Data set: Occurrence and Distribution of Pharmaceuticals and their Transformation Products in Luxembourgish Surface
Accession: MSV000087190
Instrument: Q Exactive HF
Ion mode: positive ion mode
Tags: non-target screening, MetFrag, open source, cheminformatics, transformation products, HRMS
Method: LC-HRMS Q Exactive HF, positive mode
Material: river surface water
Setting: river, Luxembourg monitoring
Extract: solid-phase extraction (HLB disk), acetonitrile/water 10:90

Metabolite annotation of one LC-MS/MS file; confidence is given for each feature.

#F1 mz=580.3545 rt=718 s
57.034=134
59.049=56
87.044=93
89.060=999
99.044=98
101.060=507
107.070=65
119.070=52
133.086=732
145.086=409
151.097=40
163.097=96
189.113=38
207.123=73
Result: Fragment formulas: 145.086 C7H13O3+, 133.086 C6H13O3+, 101.060 C5H9O2+, 99.044 C5H7O2+, 89.060 C4H9O2+, 57.034 C3H5O+. C24H54NO14+; most likely C24H50O14 as [M+NH4]+. No structure assigned. Confidence 0.99.
Possible structures for C24H50O14 [M+NH4]+ (probability): OCCOCCOCCOCCOCC(O)COCCOCC(O)COCCOCCOCCOCCO (in silico): 0.12; other: 0.88

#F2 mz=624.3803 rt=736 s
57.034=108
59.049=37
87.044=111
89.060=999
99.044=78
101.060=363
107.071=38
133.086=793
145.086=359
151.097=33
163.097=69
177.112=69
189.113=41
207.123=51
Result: C26H58NO15+; most likely C26H54O15 as [M+NH4]+. No structure assigned. Confidence 0.96.

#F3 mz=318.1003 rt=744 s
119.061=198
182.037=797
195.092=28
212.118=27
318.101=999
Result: C16H17ClN3O2+; most likely C16H16ClN3O2 as [M+H]+. No structure assigned. Confidence 0.77.

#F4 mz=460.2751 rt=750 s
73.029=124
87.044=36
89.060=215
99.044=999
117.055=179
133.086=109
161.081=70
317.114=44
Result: Fragments: 117.055 C5H9O3+, 99.044 C5H7O2+, 89.060 C4H9O2+. C19H42NO11+; most likely C19H38O11 as [M+NH4]+. No structure assigned. Confidence 0.96.
Possible structures for C19H38O11 [M+NH4]+ (probability): O=C(O)CCOCCOCCOCCOCCOCCOCCOCCOCCO: 0.20; O=C(CCOCCOCCOCCOCCO)OCCOCCOCCOCCO (in silico): 0.15; other: 0.65

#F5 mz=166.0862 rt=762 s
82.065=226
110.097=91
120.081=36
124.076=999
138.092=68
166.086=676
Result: Fragment formulas: 138.092 C8H12NO+, 124.076 C7H10NO+, 110.097 C7H12N+, 82.065 C5H8N+. Ion formula C9H12NO2+; adduct and structure open. Confidence 0.99.

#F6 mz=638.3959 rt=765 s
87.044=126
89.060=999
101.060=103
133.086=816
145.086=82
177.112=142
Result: Fragment formulas: 177.112 C8H17O4+, 145.086 C7H13O3+, 133.086 C6H13O3+, 101.060 C5H9O2+, 89.060 C4H9O2+, 87.044 C4H7O2+. C27H60NO15+; most likely C27H56O15 as [M+NH4]+. No structure assigned. Confidence 0.96.
Possible structures for C27H56O15 [M+NH4]+ (probability): OCCOCCOCCOCCOCCOCCOCCOCCOCCOCCOCCOCOCCOCCO: 0.11; OCCOCCOCCOCCOCCOCCOCC(O)COCCOCCOCCOCCOCCOCCO (in silico): 0.10; other: 0.79

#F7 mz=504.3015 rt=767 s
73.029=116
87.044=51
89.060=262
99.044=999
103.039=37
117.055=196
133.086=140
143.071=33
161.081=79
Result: C21H46NO12+; most likely C21H42O12 as [M+NH4]+. No structure assigned. Likely class: Carboxylic acids and derivatives. Confidence 0.94.
Possible structures for C21H42O12 [M+NH4]+ (probability): O=C(O)CCOCCOCCOCCOCCOCCOCCOCCOCCOCCO: 0.26; O=C(CCOCCOCCOCCOCCOCCOCCOCCOCCO)OCCO (in silico): 0.07; other: 0.67

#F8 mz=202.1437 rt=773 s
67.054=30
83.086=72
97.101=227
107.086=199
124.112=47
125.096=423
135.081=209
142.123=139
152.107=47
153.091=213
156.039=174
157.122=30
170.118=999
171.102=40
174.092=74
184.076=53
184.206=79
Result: C10H20NO3+; most likely C10H19NO3 as [M+H]+. No structure assigned. Likely class: Fatty Acyls. Confidence 0.97.
Possible structures for C10H19NO3 [M+H]+ (probability): methyl 9-amino-9-oxononanoate, COC(=O)CCCCCCCC(N)=O: 0.42; 10-amino-10-oxodecanoic acid, NC(=O)CCCCCCCCC(=O)O: 0.03; 8-amino-3,6-dimethyl-8-oxooctanoic acid, CC(CCC(C)CC(=O)O)CC(N)=O: 0.03; other: 0.52

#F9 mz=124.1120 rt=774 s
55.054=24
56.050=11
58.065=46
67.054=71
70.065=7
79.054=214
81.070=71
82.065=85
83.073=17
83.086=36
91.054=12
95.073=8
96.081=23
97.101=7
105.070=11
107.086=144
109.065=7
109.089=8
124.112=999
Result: Ion formula C8H14N+; adduct and structure open. Confidence 0.95.

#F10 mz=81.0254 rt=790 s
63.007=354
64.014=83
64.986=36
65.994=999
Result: No confident match or formula.

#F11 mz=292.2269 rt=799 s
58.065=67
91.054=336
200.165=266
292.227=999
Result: C18H30NO2+; most likely C18H30NO2 as [M]+. No structure assigned. Confidence 0.92.
Possible structures for C18H30NO2 [M]+ (probability): C[N+](C)(CCCCCCCCC(=O)O)Cc1ccccc1 (in silico): 0.13; other: 0.87

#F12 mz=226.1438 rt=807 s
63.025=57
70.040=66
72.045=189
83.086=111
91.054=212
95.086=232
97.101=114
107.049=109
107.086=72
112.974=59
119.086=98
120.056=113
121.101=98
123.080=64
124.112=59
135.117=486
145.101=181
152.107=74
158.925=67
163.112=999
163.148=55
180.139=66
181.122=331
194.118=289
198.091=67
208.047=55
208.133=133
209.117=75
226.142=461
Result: Fragments: 194.118 C11H16NO2+, 181.122 C11H17O2+, 163.112 C11H15O+, 135.117 C10H15+. Ion formula C12H20NO3+; adduct and structure open. Confidence 1.00.

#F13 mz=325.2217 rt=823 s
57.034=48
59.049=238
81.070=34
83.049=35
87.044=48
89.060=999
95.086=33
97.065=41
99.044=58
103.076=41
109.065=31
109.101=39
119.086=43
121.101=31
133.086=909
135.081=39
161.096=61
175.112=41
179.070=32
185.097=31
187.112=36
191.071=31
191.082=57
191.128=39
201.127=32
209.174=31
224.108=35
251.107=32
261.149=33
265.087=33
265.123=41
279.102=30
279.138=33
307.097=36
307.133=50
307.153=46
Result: Peaks explained: 161.096 C11H13O+, 133.086 C6H13O3+, 89.060 C4H9O2+, 59.049 C3H7O+. C15H33O7+; most likely C15H32O7 as [M+H]+. No structure assigned. Confidence 0.94.
Possible structures for C15H32O7 [M+H]+ (probability): OCCCOCCCOCCCOCCOCCOCCO (in silico): 0.13; CC(O)COC(C)COC(C)COCCOCCOCCO (in silico): 0.07; other: 0.80

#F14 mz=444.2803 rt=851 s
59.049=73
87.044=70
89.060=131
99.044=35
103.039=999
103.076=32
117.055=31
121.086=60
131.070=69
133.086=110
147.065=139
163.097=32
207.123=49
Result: Peaks explained: 147.065 C6H11O4+, 103.039 C4H7O3+, 89.060 C4H9O2+. C19H42NO10+; most likely C19H38O10 as [M+NH4]+. No structure assigned. Confidence 0.98.
Possible structures for C19H38O10 [M+NH4]+ (probability): CC(C)(C)OC(=O)COCCOCCOCCOCCOCCOCCOCO (in silico): 0.16; other: 0.84

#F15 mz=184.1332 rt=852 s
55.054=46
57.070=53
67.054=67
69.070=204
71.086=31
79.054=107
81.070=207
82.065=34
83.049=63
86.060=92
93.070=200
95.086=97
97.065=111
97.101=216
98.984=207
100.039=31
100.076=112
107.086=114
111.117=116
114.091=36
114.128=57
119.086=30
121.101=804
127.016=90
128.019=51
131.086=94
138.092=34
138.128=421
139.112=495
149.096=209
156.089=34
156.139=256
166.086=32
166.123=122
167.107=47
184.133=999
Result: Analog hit: Sebacic acid | O=C(O)CCCCCCCCC(=O)O | [M+H-H2O]+ | delta -0.9840 | +HN -O. 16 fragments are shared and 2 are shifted. Ion formula C10H18NO2+. The formula is firmer than the structure.

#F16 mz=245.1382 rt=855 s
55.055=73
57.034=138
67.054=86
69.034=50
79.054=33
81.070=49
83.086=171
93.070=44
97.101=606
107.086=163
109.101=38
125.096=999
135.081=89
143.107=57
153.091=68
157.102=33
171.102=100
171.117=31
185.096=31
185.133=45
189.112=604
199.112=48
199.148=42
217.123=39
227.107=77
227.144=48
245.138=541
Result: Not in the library, but it fragments like Diethyl 2-methyl-3-oxosuccinate (CCOC(=O)C(=O)C(C)C(=O)OCC) offset by +42.0470 = +C3H6. (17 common, 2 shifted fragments) Likely C12H20O5, observed as [M+H]+. The formula is firmer than the structure.

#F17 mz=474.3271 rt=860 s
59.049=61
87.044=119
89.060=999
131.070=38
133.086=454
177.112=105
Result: Main product ions: 177.112 C8H17O4+, 133.086 C6H13O3+, 89.060 C4H9O2+, 87.044 C4H7O2+. C21H48NO10+; most likely C21H44O10 as [M+NH4]+. No structure assigned. Confidence 0.98.
Possible structures for C21H44O10 [M+NH4]+ (probability): CCOCCOCCOCCOCCOCCOCCOCCOCCOCCOC: 0.12; other: 0.88

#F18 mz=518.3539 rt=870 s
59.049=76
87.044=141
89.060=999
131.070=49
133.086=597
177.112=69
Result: Fragments: 177.112 C8H17O4+, 133.086 C6H13O3+, 131.070 C6H11O3+, 89.060 C4H9O2+, 87.044 C4H7O2+, 59.049 C3H7O+. C23H52NO11+; most likely C23H48O11 as [M+NH4]+. No structure assigned. Confidence 0.97.
